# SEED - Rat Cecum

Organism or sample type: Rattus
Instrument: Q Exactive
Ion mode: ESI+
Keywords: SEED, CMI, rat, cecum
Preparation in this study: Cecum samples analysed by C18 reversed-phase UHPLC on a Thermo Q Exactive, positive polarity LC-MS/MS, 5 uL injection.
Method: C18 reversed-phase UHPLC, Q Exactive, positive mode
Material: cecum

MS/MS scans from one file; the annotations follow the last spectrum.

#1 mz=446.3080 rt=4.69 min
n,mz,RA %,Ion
1,75.026,100,C3H7S+
2,81.070,5,C6H9+
3,92.053,27,C3H10NS+
4,145.101,6,C11H13+
5,159.116,10,C12H15+
6,161.133,9,C12H17+
7,173.133,7,C13H17+
8,174.095,7,C8H16NOS+
9,199.148,5,C15H19+
10,319.241,11,C24H31+
11,337.252,14,C24H33O+
12,428.297,11,C27H42NOS+ loss of H2O
13,446.308,26,C27H44NO2S+ precursor
#2 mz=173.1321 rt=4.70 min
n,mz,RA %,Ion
1,67.054,2,C5H7+
2,81.070,3,C6H9+ loss of C7H8
3,91.054,2,C7H7+ loss of C6H10
4,105.070,3,C8H9+ loss of C5H8
5,117.070,5,C9H9+ loss of C4H8
6,119.085,4,C9H11+ loss of C4H6
7,131.085,29,C10H11+ loss of C3H6
8,143.085,2,C11H11+ loss of C2H6
9,145.101,17,C11H13+ loss of C2H4
10,158.109,10,C12H14+•
11,173.132,100,C13H17+ precursor
#3 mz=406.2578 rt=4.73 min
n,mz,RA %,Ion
1,81.070,3,C6H9+
2,93.070,4,C7H9+
3,95.085,3,C7H11+
4,96.044,50,C5H6NO+
5,107.085,3,C8H11+
6,197.134,2,
7,388.246,7,
8,406.258,100,C23H36NO5+ precursor
#4 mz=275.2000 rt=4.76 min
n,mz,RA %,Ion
1,55.055,5,C4H7+
2,67.055,7,C5H7+
3,81.070,7,C6H9+
4,91.054,29,C7H7+
5,95.086,7,C7H11+
6,105.069,10,C8H9+
7,117.070,8,C9H9+
8,119.086,27,C9H11+
9,133.101,14,C10H13+
10,145.102,7,C11H13+
11,147.117,14,C11H15+
12,275.200,100,C18H27O2+ precursor
#5 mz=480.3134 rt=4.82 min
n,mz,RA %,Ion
1,75.026,100,C3H7S+
2,92.053,20,C3H10NS+
3,95.085,5,C7H11+
4,107.085,5,C8H11+
5,209.133,13,C16H17+
6,227.144,12,C16H19O+
7,251.180,7,C19H23+
8,269.189,24,C19H25O+
9,270.191,16,
10,287.200,14,C19H27O2+
11,305.211,6,C19H29O3+
12,317.226,17,C24H29+
13,335.238,22,
14,353.246,15,C24H33O2+
15,426.280,7,C27H40NOS+ loss of 3 H2O
16,444.292,16,C27H42NO2S+ loss of 2 H2O
17,462.303,19,C27H44NO3S+ loss of H2O
18,480.314,19,C27H46NO4S+ precursor
#6 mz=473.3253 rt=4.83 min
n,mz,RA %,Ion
1,95.086,28,C7H11+
2,97.065,100,C6H9O+
3,119.085,38,C9H11+
4,133.101,26,C10H13+
5,145.101,23,C11H13+
6,157.101,23,C12H13+
7,159.117,81,C12H15+
8,161.132,54,C12H17+
9,173.132,62,C13H17+
10,175.148,27,C13H19+
11,199.148,39,C15H19+
12,217.159,24,C15H21O+
13,397.273,44,C26H37O3+ loss of C3H8O2
14,431.276,34,
15,432.278,29,
16,437.306,26,C29H41O3+ loss of 2 H2O
17,455.316,50,C29H43O4+ loss of H2O
18,473.326,49,C29H45O5+ precursor
#7 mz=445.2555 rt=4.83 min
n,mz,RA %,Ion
1,75.027,13,
2,79.947,6,
3,81.070,7,C6H9+
4,92.052,6,
5,95.085,8,C7H11+
6,97.065,22,C6H9O+
7,109.101,7,C8H13+
8,121.101,10,C9H13+
9,123.117,7,C9H15+
10,145.100,8,C11H13+
11,159.117,12,C12H15+
12,161.132,8,C12H17+
13,175.149,6,
14,213.164,8,C16H21+
15,335.235,6,C22H32NaO+
16,427.245,100,C24H36NaO5+ loss of H2O
17,427.320,13,
18,445.253,46,C24H38NaO6+ precursor
#8 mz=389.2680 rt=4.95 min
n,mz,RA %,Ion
1,81.070,8,C6H9+
2,95.085,16,C7H11+
3,105.070,7,C8H9+
4,107.085,11,C8H11+
5,109.101,7,C8H13+
6,119.085,6,C9H11+
7,121.101,10,C9H13+
8,133.102,9,C10H13+
9,145.101,8,C11H13+
10,147.117,17,C11H15+
11,149.132,6,C11H17+
12,159.116,7,C12H15+
13,173.133,8,C13H17+
14,193.122,23,C12H17O2+
15,335.237,22,C24H31O+ loss of 3 H2O
16,353.246,30,C24H33O2+ loss of 2 H2O
17,371.258,23,C24H35O3+ loss of H2O
18,389.269,100,C24H37O4+ precursor
#9 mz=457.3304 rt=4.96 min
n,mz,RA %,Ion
1,95.085,69,C7H11+
2,107.085,47,C8H11+
3,109.101,35,C8H13+
4,119.085,61,C9H11+
5,121.101,36,C9H13+
6,133.101,37,C10H13+
7,145.101,43,C11H13+
8,147.117,40,C11H15+
9,159.117,43,C12H15+
10,161.132,53,C12H17+
11,163.148,39,C12H19+
12,173.132,60,C13H17+
13,175.148,57,C13H19+
14,187.148,100,C14H19+
15,189.164,51,C14H21+
16,201.164,59,C15H21+
17,233.153,82,C15H21O2+
18,457.331,46,C29H45O4+ precursor
#10 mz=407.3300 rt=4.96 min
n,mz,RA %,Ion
1,81.070,20,C6H9+
2,95.085,33,C7H11+
3,107.049,65,C7H7O+
4,107.085,23,C8H11+
5,109.101,19,C8H13+
6,119.085,26,C9H11+
7,121.101,17,C9H13+
8,123.044,32,
9,133.101,22,C10H13+
10,145.101,19,C11H13+
11,157.101,17,C12H13+
12,159.117,31,C12H15+
13,161.133,19,C12H17+
14,165.055,17,
15,173.132,19,C13H17+
16,187.148,29,C14H19+
17,189.164,21,C14H21+
18,407.331,100,C29H43O+ precursor
#11 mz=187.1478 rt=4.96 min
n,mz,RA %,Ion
1,81.070,3,C6H9+
2,88.022,13,
3,105.070,3,C8H9+ loss of C6H10
4,117.070,3,C9H9+ loss of C5H10
5,119.085,4,C9H11+ loss of C5H8
6,131.085,12,C10H11+ loss of C4H8
7,145.101,66,C11H13+ loss of C3H6
8,146.104,3,
9,158.109,3,
10,159.117,15,C12H15+ loss of C2H4
11,172.124,4,
12,187.148,100,C14H19+ precursor
#12 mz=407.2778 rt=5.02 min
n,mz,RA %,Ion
1,81.070,28,C6H9+
2,93.070,31,C7H9+
3,95.085,54,C7H11+
4,107.085,35,C8H11+
5,109.101,22,C8H13+
6,119.086,24,C9H11+
7,121.101,23,C9H13+
8,145.101,26,C11H13+
9,147.117,25,C11H15+
10,159.117,26,C12H15+
11,161.133,22,C12H17+
12,173.133,28,C13H17+
13,201.164,22,C15H21+
14,335.236,49,C24H31O+ loss of H8O4
15,343.263,32,C23H35O2+ loss of CH2O2 + H2O
16,353.247,100,C24H33O2+ loss of 3 H2O
17,371.259,26,C24H35O3+ loss of 2 H2O
18,407.279,45,C24H39O5+ precursor

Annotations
1 (446.3080): Tentative composition C27H44NO2S+. Estimated probability 0.72.
Candidates, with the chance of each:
CSCCNC(=O)CCC(C)C1CCC2C3C(O)C(O)C4CC(O)CCC4(C)C3CCC12C as [M+H-2H2O]+ 0.17
CSCCNC(=O)CCC(C)C1CCC2C3C(O)CC4CC(=O)CCC4(C)C3CCC12C as [M+H-H2O]+ (in silico) 0.06
other 0.77
2 (173.1321): The ion is C13H17+. Estimated probability 1.00.
3 (406.2578): The ion is C23H36NO5+. Estimated probability 0.98.
4 (275.2000): The ion is C18H27O2+. Likely class: Fatty Acyls.
5 (480.3134): The ion is C27H46NO4S+. Likely class: Steroids and steroid derivatives. Estimated probability 0.99.
6 (473.3253): The ion is C29H45O5+. Estimated probability 1.00.
7 (445.2555): The ion is C24H38NaO6+. Estimated probability 0.92.
8 (389.2680): Level 3: related to the [M+H-H2O]+ ion of Deoxycholic acid, CC(CCC(=O)O)C1CCC2C3CCC4CC(O)CCC4(C)C3CC(O)C12C, with +O -H2 (+13.9793 Da). That gives C24H37O4+. The link is tentative.
9 (457.3304): Level 3: related to the [M+H-H2O]+ ion of Asiatic Acid, CC1CCC2(C(=O)O)CCC3(C)C(=CCC4C5(C)CC(O)C(O)C(C)(CO)C5CCC43C)C2C1C, with -CH2 (-14.0157 Da). Ion formula C29H45O4+. The scaffold is a hypothesis.
10 (407.3300): The ion is C29H43O+.
11 (187.1478): The ion is C14H19+. Co-elutes with 9, which gives this ion as a fragment: possibly formed in the source.
12 (407.2778): Ion C24H39O5+, likely [M+H]+ of C24H38O5; structure open. Likely class: Steroids and steroid derivatives.
Candidates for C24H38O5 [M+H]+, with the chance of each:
CC(CCC(=O)O)C1CCC2C3C(=O)C(O)C4CC(O)CCC4(C)C3CCC12C 0.14
3alpha,12beta-Dihydroxy-11-oxo-5beta-cholan-24-oic Acid, CC(CCC(=O)O)C1CCC2C3CCC4CC(O)CCC4(C)C3C(=O)C(O)C12C 0.06
7-Ketodeoxycholic acid, CC(CCC(=O)O)C1CCC2C3C(=O)CC4CC(O)CCC4(C)C3CC(O)C12C 0.04
CC(CCC(=O)O)C1CCC2C3CCC4CC(O)CCC4(C)C3CC(=O)OC12C 0.04
other 0.72
